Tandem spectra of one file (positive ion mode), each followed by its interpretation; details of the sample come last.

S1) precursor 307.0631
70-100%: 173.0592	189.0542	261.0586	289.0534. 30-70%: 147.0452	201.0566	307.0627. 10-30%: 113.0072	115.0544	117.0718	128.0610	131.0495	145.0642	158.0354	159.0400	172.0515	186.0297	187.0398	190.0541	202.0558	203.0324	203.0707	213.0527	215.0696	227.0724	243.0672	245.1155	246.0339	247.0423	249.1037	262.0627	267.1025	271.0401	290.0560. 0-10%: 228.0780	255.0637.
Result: Likely formula C15H14O5S ([M+H]+, ion C15H15O5S+). tR 157 s.
Peak assignments: 307.0627 C15H15O5S+ (precursor); 289.0534 C15H13O4S+; 261.0586 C14H13O3S+; 255.0637 C15H11O4+; 247.0423 C13H11O3S+; 246.0339 C13H10O3S+•; 215.0696 C13H11O3+; 203.0707 C12H11O3+; 189.0542 C11H9O3+; 187.0398 C11H7O3+; 173.0592 C11H9O2+; 172.0515 C11H8O2+•; 158.0354 C10H6O2+•; 145.0642 C10H9O+; 131.0495 C9H7O+; 128.0610 C10H8+•; 115.0544 C9H7+

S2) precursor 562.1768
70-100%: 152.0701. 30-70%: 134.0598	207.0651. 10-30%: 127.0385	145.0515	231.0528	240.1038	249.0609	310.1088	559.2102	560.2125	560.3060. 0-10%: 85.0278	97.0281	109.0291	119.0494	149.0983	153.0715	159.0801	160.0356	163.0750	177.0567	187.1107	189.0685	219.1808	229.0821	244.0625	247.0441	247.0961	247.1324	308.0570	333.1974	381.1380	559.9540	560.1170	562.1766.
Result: Ion formula C23H32NO15+; adduct and structure open. tR 149 s.
Peak assignments: 562.1766 C23H32NO15+ (precursor); 381.1380 C15H25O11+; 249.0609 C9H13O8+; 247.1324 C15H19O3+; 247.0961 C14H15O4+; 247.0441 C9H11O8+; 231.0528 C12H9NO4+•; 207.0651 C11H11O4+; 187.1107 C13H15O+; 163.0750 C10H11O2+; 159.0801 C11H11O+; 152.0701 C8H10NO2+; 127.0385 C6H7O3+; 119.0494 C8H7O+; 109.0291 C6H5O2+; 97.0281 C5H5O2+; 85.0278 C4H5O2+

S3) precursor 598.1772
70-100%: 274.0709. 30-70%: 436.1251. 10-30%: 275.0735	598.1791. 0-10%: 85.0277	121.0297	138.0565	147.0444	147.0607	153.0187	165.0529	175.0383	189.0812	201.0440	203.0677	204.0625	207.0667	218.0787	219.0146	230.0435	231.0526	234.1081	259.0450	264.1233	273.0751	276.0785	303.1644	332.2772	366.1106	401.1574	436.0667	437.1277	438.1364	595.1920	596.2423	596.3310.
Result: Tentative composition C26H32NO15+. Likely class: Quinolines and derivatives. tR 158 s.
Peak assignments: 598.1791 C26H32NO15+ (precursor); 436.1251 C20H22NO10+; 274.0709 C14H12NO5+

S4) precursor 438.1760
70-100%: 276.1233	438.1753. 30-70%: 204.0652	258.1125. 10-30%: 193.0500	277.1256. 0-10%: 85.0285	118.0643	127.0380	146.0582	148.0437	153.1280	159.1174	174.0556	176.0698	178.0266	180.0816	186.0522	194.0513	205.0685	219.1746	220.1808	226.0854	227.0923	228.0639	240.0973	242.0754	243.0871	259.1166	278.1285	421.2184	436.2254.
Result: Level 3: related to the [M+H]+ ion of sec-o-Glucosylhamaudol, Cc1cc(=O)c2c(O)c3c(cc2o1)OC(C)(C)C(OC1OC(CO)C(O)C(O)C1O)C3, with +HN -O (-0.9840 Da). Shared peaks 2, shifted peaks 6. Formula C21H27NO9, [M+H]+. The scaffold is a hypothesis. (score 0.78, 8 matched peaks). tR 120 s.
Peak assignments: 438.1753 C21H28NO9+ (precursor); 276.1233 C15H18NO4+; 258.1125 C15H16NO3+; 243.0871 C11H15O6+; 204.0652 C11H10NO3+; 193.0500 C10H9O4+; 176.0698 C10H10NO2+; 127.0380 C6H7O3+; 85.0285 C4H5O2+

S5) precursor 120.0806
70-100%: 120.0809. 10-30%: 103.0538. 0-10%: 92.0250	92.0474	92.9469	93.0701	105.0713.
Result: Ion formula C8H10N+; adduct and structure open. tR 33 s.
Peak assignments: 120.0809 C8H10N+ (precursor); 103.0538 C8H7+; 93.0701 C7H9+

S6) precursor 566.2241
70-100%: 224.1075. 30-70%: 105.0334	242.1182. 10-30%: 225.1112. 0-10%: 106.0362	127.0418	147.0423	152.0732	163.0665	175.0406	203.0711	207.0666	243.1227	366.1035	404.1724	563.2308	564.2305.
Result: Ion formula C27H36NO12+; adduct and structure open. tR 140 s.
Peak assignments: 242.1182 C15H16NO2+; 224.1075 C15H14NO+; 105.0334 C7H5O+

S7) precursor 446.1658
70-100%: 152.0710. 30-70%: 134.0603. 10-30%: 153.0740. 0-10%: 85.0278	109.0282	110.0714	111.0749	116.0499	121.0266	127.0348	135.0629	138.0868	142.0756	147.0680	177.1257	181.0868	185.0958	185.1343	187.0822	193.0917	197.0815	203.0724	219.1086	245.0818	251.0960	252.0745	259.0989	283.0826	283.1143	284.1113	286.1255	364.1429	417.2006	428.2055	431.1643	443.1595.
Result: Likely formula C19H27NO11 ([M+H]+, ion C19H28NO11+). tR 124 s.
Peak assignments: 185.0958 C13H13O+; 152.0710 C8H10NO2+; 134.0603 C8H8NO+; 85.0278 C4H5O2+
Possible structures for C19H27NO11 [M+H]+ (probability): 7% Lucuminamide, NC(=O)C(OC1OC(COC2OCC(O)C(O)C2O)C(O)C(O)C1O)c1ccccc1; 5% CNc1ccccc1C(=O)OC1OC(COC2OCC(O)C(O)C2O)C(O)C(O)C1O (in silico); 3% CNc1ccccc1C(=O)OC1OC(COC2OCC(O)(CO)C2O)C(O)C(O)C1O (in silico); 85% not listed

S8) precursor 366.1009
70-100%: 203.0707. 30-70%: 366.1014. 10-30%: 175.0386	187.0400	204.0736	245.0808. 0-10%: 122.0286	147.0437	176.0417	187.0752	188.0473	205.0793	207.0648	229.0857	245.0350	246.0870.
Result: Ion formula C17H20NO6S+; adduct and structure open. Likely class: Coumarins and derivatives. tR 143 s.
Peak assignments: 366.1014 C17H20NO6S+ (precursor); 245.0808 C14H13O4+; 203.0707 C12H11O3+; 175.0386 C10H7O3+

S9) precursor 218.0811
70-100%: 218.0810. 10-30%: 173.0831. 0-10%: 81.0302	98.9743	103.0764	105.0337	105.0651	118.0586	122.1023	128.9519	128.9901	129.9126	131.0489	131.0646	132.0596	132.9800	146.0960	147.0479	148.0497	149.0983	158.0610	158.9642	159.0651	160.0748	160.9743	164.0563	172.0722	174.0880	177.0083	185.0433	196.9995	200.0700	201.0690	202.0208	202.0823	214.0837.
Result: Likely formula C12H11NO3 ([M+H]+, ion C12H12NO3+). Likely class: Quinolines and derivatives. tR 69 s.
Peak assignments: 218.0810 C12H12NO3+ (precursor); 200.0700 C12H10NO2+; 173.0831 C11H11NO+•; 160.0748 C10H10NO+; 146.0960 C10H12N+; 131.0489 C9H7O+; 105.0337 C7H5O+

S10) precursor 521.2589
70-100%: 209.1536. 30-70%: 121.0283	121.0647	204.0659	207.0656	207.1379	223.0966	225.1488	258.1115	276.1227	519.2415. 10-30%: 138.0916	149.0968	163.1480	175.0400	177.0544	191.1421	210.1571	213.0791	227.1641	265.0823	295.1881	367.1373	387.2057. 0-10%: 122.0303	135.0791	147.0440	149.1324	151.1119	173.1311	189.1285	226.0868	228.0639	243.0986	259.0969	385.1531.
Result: Likely formula C24H40O12 ([M+H]+, ion C24H41O12+). tR 122 s.
Peak assignments: 259.0969 C15H15O4+; 227.1641 C13H23O3+; 225.1488 C13H21O3+; 223.0966 C12H15O4+; 209.1536 C13H21O2+; 207.1379 C13H19O2+; 207.0656 C11H11O4+; 191.1421 C13H19O+; 177.0544 C10H9O3+; 163.1480 C12H19+; 151.1119 C10H15O+; 149.1324 C11H17+; 149.0968 C10H13O+; 147.0440 C9H7O2+; 121.0647 C8H9O+; 121.0283 C7H5O2+

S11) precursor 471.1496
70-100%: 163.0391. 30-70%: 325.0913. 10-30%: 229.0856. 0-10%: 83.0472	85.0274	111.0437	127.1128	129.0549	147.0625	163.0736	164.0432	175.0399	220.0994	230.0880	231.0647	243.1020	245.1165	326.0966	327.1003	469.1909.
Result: Likely formula C21H26O12 ([M+H]+, ion C21H27O12+). tR 87 s.
Peak assignments: 325.0913 C15H17O8+; 229.0856 C14H13O3+; 163.0391 C9H7O3+; 129.0549 C6H9O3+
Possible structures for C21H26O12 [M+H]+ (probability): 43% CC1OC(OCC2OC(Oc3ccc4ccc(=O)oc4c3)C(O)C(O)C2O)C(O)C(O)C1O; 6% CC1OC(OC2C(Oc3ccc4ccc(=O)oc4c3)OC(CO)C(O)C2O)C(O)C(O)C1O; 51% not listed

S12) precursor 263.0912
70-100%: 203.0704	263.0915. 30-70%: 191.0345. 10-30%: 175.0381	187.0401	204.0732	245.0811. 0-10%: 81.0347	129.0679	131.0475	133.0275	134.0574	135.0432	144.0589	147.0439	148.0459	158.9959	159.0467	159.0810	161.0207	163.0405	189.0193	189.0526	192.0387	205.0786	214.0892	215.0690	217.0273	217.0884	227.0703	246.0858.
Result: Ion formula C14H15O5+; adduct and structure open. Likely class: Coumarins and derivatives. tR 160 s.
Peak assignments: 263.0915 C14H15O5+ (precursor); 245.0811 C14H13O4+; 215.0690 C13H11O3+; 203.0704 C12H11O3+; 191.0345 C10H7O4+; 175.0381 C10H7O3+; 147.0439 C9H7O2+

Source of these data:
Species: Citrus sinensis
Acquired on: maXis 4G
Preparation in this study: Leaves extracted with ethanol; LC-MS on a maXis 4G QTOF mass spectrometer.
Method: maXis 4G LC-MS
Material: leaf
Extract: ethanol
Data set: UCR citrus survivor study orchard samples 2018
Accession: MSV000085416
